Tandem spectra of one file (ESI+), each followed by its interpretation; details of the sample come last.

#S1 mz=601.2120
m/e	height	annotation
144.9825	2.0
185.0420	2.9
201.0376	6.7	C6H10NaO6+
319.1000	2.4
329.0865	2.1	C12H18NaO9+
347.0957	16.2	C12H20NaO10+
348.0995	1.9
421.2241	5.7	C23H33O7+ loss of C2H5NaO8
439.1582	2.7
601.2111	100.0	C25H38NaO15+ precursor
ID: C25H38NaO15+; most likely C25H38O15 as [M+Na]+. No structure assigned. Estimated probability 0.90. Eluted at 287 s.

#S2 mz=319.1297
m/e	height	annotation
70.0660	4.3	C4H8N+
107.0500	3.3	C7H7O+
182.0841	15.2	C12H10N2+•
211.0871	61.4	C13H11N2O+ loss of C3H8O4
212.0904	10.2
241.0975	14.7
247.0880	8.4	C16H11N2O+ loss of H8O4
265.0988	9.0	C16H13N2O2+ loss of 3 H2O
301.1195	12.8	C16H17N2O4+ loss of H2O
319.1302	100.0	C16H19N2O5+ precursor
ID: C16H19N2O5+; most likely C16H18N2O5 as [M+H]+. No structure assigned. Estimated probability 0.95. Eluted at 288 s.
Structure candidates for C16H18N2O5 [M+H]+, most likely first: 8% 1-(1H-benzo[f]benzimidazol-2-yl)pentane-1,2,3,4,5-pentol, OCC(O)C(O)C(O)C(O)c1nc2cc3ccccc3cc2[nH]1; 6% 1-(1H-perimidin-2-yl)pentane-1,2,3,4,5-pentol, OCC(O)C(O)C(O)C(O)C1=Nc2cccc3cccc(c23)N1; 5% 1-(9H-pyrido[3,4-b]indol-1-yl)pentane-1,2,3,4,5-pentol, OCC(O)C(O)C(O)C(O)c1nccc2c1[nH]c1ccccc12 (in silico); 4% OCc1cc2c([nH]c3ccccc32)c(C(O)C(O)C(O)CO)n1; 77% none of these

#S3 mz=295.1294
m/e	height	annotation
84.0452	29.1	C4H6NO+
88.0765	34.2
120.0813	100.0	C8H10N+ loss of C6H9NO5
121.0847	11.3
136.0760	13.6
166.0867	55.2	C9H12NO2+ loss of C5H7NO3
184.0199	34.0
232.0972	11.4	C13H14NO3+ loss of CH5NO2
240.0816	12.8
295.1292	27.7	C14H19N2O5+ precursor
ID: C14H18N2O5, [M+H]+: Glutamylphenylalanine or an isomer (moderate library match). NC(CCC(=O)NC(Cc1ccccc1)C(=O)O)C(=O)O. Class: Organic acids and derivatives / Carboxylic acids and derivatives. Eluted at 289 s.

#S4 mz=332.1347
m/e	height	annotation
85.0291	5.1	C4H5O2+
98.9850	16.5
104.0713	15.4
107.0498	100.0	C7H7O+
108.0531	6.8
123.0446	14.1	C7H7O2+
135.0446	10.6	C8H7O2+ loss of C6H15NO6
153.0551	37.4	C8H9O3+ loss of C6H13NO5
176.9894	4.8
226.1080	4.5	C11H16NO4+ loss of C3H6O4
ID: C14H22NO8+; most likely C14H18O8 as [M+NH4]+. No structure assigned. Estimated probability 0.98. Eluted at 289 s.

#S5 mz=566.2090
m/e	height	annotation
85.0292	43.3	C4H5O2+
97.0292	63.6	C5H5O2+
101.0241	61.3	C4H5O3+
107.0497	100.0	C7H7O+
109.0289	17.2	C6H5O2+
119.0346	28.6	C4H7O4+
127.0396	43.3	C6H7O3+
145.0497	17.6	C6H9O4+
263.0765	38.7
369.1181	19.9
ID: C23H36NO15+; most likely C23H32O15 as [M+NH4]+. No structure assigned. Estimated probability 0.98. Eluted at 290 s.

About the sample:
Species: Cyrtopodium glutiniferum
MS platform: Q Exactive Plus
Preparation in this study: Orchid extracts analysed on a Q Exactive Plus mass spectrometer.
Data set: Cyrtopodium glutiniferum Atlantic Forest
